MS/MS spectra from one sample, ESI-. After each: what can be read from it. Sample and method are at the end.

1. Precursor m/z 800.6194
78.9589 | 12 O3P- / 140.0120 | 16 C2H7NO4P- / 168.0433 | 16 C4H11NO4P- / 176.1753 | 10 / 281.2485 | 100 C18H33O2- / 283.2643 | 51 C18H35O2- / 309.2802 | 18 C20H37O2- / 311.2954 | 15 C20H39O2- /
332.7615 | 11 / 337.3106 | 88 C22H41O2- / 339.3271 | 21 C22H43O2- / 491.3589 | 10 / 800.6158 | 12 precursor
Annotation: Level 3: PE 40:1 | C45H88NO8P | [M-H]-. tR 1310 s. Collision energy 30.

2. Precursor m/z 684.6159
61.9879 | 25 / 92.0028 | 6 / 97.0444 | 6 / 267.2327 | 25 C17H31O2- / 338.3415 | 8 / 339.3268 | 30 C22H43O2- / 364.3583 | 12 C24H46NO- / 380.3494 | 10 /
382.3665 | 54 / 394.3709 | 12 / 532.0638 | 8 / 638.6093 | 100 C40H80NO4- / 639.6070 | 10
Annotation: The ion is C41H82NO6-. Likely class: Sphingolipids. tR 1311 s. Collision energy 30.

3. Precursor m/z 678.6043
235.2072 | 18 C16H27O- / 261.2223 | 8 C18H29O- / 335.3314 | 16 C23H43O- / 352.3583 | 11 C23H46NO- / 353.3442 | 6 / 376.3579 | 2 / 378.3741 | 64 C25H48NO- / 394.3688 | 8 C25H48NO2- /
584.5770 | 8 C40H74NO- / 600.5730 | 7 C40H74NO2- / 602.5891 | 14 C40H76NO2- / 632.5988 | 100 C41H78NO3- / 633.5974 | 6
Annotation: The ion is C42H80NO5-. tR 1320 s. Collision energy 30.

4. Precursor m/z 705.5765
68.9956 | 38 CH2NaO2- / 112.9856 | 100 C2H2NaO4-
Annotation: The ion is C40H78N2NaO6-. Another ion of the same compound would help confirm this. tR 1320 s. Collision energy 30.

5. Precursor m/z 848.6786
53.9926 | 6 / 61.9879 | 13 / 78.9588 | 7 O3P- / 90.0434 | 8 / 255.2337 | 100 C16H31O2- / 283.2646 | 18 C18H35O2- / 428.4419 | 10 / 553.3553 | 10 /
729.7685 | 9 / 788.6514 | 51 C45H91NO7P-
Annotation: The ion is C47H95NO9P-. tR 1326 s. Collision energy 30.

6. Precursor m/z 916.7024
116.0179 | 7 / 118.1077 | 7 / 124.1605 | 6 / 160.9923 | 6 / 180.9310 | 7 / 281.2492 | 100 C18H33O2- / 314.1155 | 9 C14H21NO5P- / 367.3580 | 42 C24H47O2- /
745.5974 | 9 / 856.6804 | 12 C49H95NO8P-
Annotation: Fragments are those of a phosphatidylcholine. Mass fits PC 18:1_24:0, C50H98NO8P, as [M+HCOO]-. Double-bond positions are not determined. tR 1331 s. Collision energy 30.

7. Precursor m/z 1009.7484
76.9110 | 2 / 81.9833 | 2 / 109.8588 | 2 / 243.9099 | 3 / 255.2329 | 36 C16H31O2- / 270.7307 | 3 / 279.2328 | 75 C18H31O2- / 281.2486 | 100 C18H33O2- /
342.1280 | 3 / 1009.7427 | 4 precursor
Annotation: Likely formula C58H107O11P ([M-H]-, ion C58H106O11P-). tR 1331 s. Collision energy 30.
Chance of each structure for C58H107O11P [M-H]-: CCCCCC=CCC=CCCCCCCCC(=O)OC(COC(=O)CCCCCCCC=CCCCCCCCC)COP(=O)(O)OCC(CO)OC(=O)CCCCCCCCCCCCCCC 0.30 | CCCCCC=CCC=CCCCCCCCC(=O)OC(CO)COP(=O)(O)OCC(COC(=O)CCCCCCCCCCCCCCC)OC(=O)CCCCCCCC=CCCCCCCCC (in silico) 0.07 | none of these 0.63

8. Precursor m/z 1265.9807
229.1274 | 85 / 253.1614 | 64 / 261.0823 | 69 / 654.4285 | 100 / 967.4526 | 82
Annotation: No confident match or formula. tR 1332 s. Collision energy 30.

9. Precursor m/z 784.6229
131.9424 | 9 / 255.2312 | 16 / 281.2495 | 29 / 309.2796 | 81 C20H37O2- / 325.2993 | 9 / 337.3112 | 100 C22H41O2- / 375.1204 | 11 / 509.7923 | 8 /
586.6647 | 9 / 673.3450 | 10
Annotation: Likely formula C45H88NO7P ([M-H]-, ion C45H87NO7P-). tR 1332 s. Collision energy 30.

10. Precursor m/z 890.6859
255.2328 | 100 C16H31O2- / 367.3564 | 44 / 659.1495 | 6 / 830.6679 | 18
Annotation: Likely formula C48H96NO8P ([M+HCOO]-, ion C49H97NO10P-). tR 1333 s. Collision energy 30.

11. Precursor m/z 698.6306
65.0072 | 6 / 232.7574 | 8 / 264.8536 | 9 / 267.2335 | 19 C17H31O2- / 353.3407 | 16 / 396.3843 | 15 C25H50NO2- / 408.3842 | 17 C26H50NO2- / 652.6246 | 100 C41H82NO4- /
678.9493 | 9
Annotation: The ion is C42H84NO6-. Likely class: Sphingolipids. tR 1334 s. Collision energy 30.

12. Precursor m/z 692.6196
235.2068 | 9 C16H27O- / 237.2215 | 11 C16H29O- / 261.2221 | 8 C18H29O- / 263.2381 | 4 / 347.3310 | 8 C24H43O- / 349.3465 | 7 C24H45O- / 354.7656 | 4 / 366.3732 | 4 /
390.3743 | 35 C26H48NO- / 392.3900 | 27 C26H50NO- / 408.3848 | 4 / 480.9066 | 9 / 496.9010 | 4 / 568.9580 | 6 / 598.5916 | 7 C41H76NO- / 614.5891 | 7 C41H76NO2- /
616.5956 | 6 / 646.6146 | 100 C42H80NO3-
Annotation: The ion is C43H82NO5-. tR 1337 s. Collision energy 30.

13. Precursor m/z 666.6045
68.9558 | 2 / 68.9591 | 4 / 237.2221 | 15 C16H29O- / 263.2383 | 9 C18H31O- / 266.2484 | 2 / 321.3157 | 14 C22H41O- / 338.3425 | 9 C22H44NO- / 339.3271 | 8 C22H43O2- /
364.3586 | 54 C24H46NO- / 380.3519 | 7 / 572.5750 | 3 / 588.5715 | 4 / 590.5882 | 8 C39H76NO2- / 620.5985 | 100 C40H78NO3-
Annotation: The ion is C41H80NO5-. tR 1338 s. Collision energy 30.

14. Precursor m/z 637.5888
54.9705 | 19 / 207.8949 | 21 / 325.3233 | 30 C20H41N2O- / 332.2857 | 21 / 414.7952 | 19 / 591.5828 | 100 C38H75N2O2-
Annotation: The ion is C39H77N2O4-. tR 1350 s. Collision energy 30.

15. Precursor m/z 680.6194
77.1058 | 2 / 96.1010 | 3 / 237.2226 | 19 C16H29O- / 263.2383 | 6 C18H31O- / 299.1973 | 2 / 303.0416 | 2 / 335.3320 | 20 C23H43O- / 352.3599 | 13 /
353.3428 | 4 / 378.3744 | 69 C25H48NO- / 394.3685 | 11 C25H48NO2- / 448.3644 | 2 / 586.5920 | 10 C40H76NO- / 602.5797 | 3 / 604.6025 | 9 C40H78NO2- / 634.6147 | 100 C41H80NO3- /
635.6222 | 3
Annotation: The ion is C42H82NO5-. tR 1354 s. Collision energy 30.

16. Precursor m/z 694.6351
72.0736 | 3 / 171.1358 | 2 / 237.2229 | 19 C16H29O- / 263.2380 | 13 C18H31O- / 349.3461 | 17 / 366.3734 | 11 C24H48NO- / 367.3591 | 10 C24H47O2- / 392.3899 | 66 C26H50NO- /
408.3841 | 5 C26H50NO2- / 481.9069 | 4 / 482.9095 | 3 / 570.9603 | 3 / 600.6050 | 3 / 618.6169 | 11 / 648.5258 | 4 / 648.6299 | 100 C42H82NO3- /
649.6335 | 4 / 659.9940 | 3
Annotation: The ion is C43H84NO5-. tR 1369 s. Collision energy 30.

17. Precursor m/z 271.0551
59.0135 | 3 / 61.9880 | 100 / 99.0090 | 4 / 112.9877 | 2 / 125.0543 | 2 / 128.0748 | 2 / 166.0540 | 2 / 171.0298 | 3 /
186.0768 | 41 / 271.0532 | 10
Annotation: Unknown. tR 1451 s. Collision energy 30.

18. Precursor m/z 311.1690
174.9560 | 1 / 183.0117 | 9 C8H7O3S- / 184.0191 | 1 / 197.0278 | 1 C9H9O3S- / 262.9631 | 1 / 311.1686 | 100 precursor
Annotation: Likely formula C17H28O3S ([M-H]-, ion C17H27O3S-). tR 1602 s. Collision energy 30.
Chance of each structure for C17H28O3S [M-H]-: 4-undecylbenzenesulfonic acid, CCCCCCCCCCCc1ccc(S(=O)(=O)O)cc1 0.30 | 4-undecan-3-ylbenzenesulfonic acid, CCCCCCCCC(CC)c1ccc(S(=O)(=O)O)cc1 0.05 | C11-LAS, CCCCCCC(CCCC)c1ccc(S(=O)(=O)O)cc1 0.04 | none of these 0.61

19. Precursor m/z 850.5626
84.9764 | 14 / 104.0049 | 15 / 112.9856 | 17 / 133.1022 | 15 C10H13- / 197.9935 | 14 / 255.2332 | 96 C16H31O2- / 283.2442 | 27 / 307.7148 | 17 /
327.2330 | 100 C22H31O2- / 405.7499 | 15 / 405.9844 | 16 / 570.5351 | 19 / 743.0404 | 17 / 790.5446 | 53
Annotation: Lipid PC 38:6 (C46H80NO8P, [M+HCOO]-); chains and positions are not fixed. tR 1653 s. Collision energy 30.

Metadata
Instrument: Thermo Q Exactive Orbitrap
Run type: pooled QC
Method: negative mode
This injection: genotype: WT; chromatography: Reversed phase; Imtakt Cadenza CD-C18 (150 x 2.1mm, 3um); material: Heart; treatment: Control Diet
Project: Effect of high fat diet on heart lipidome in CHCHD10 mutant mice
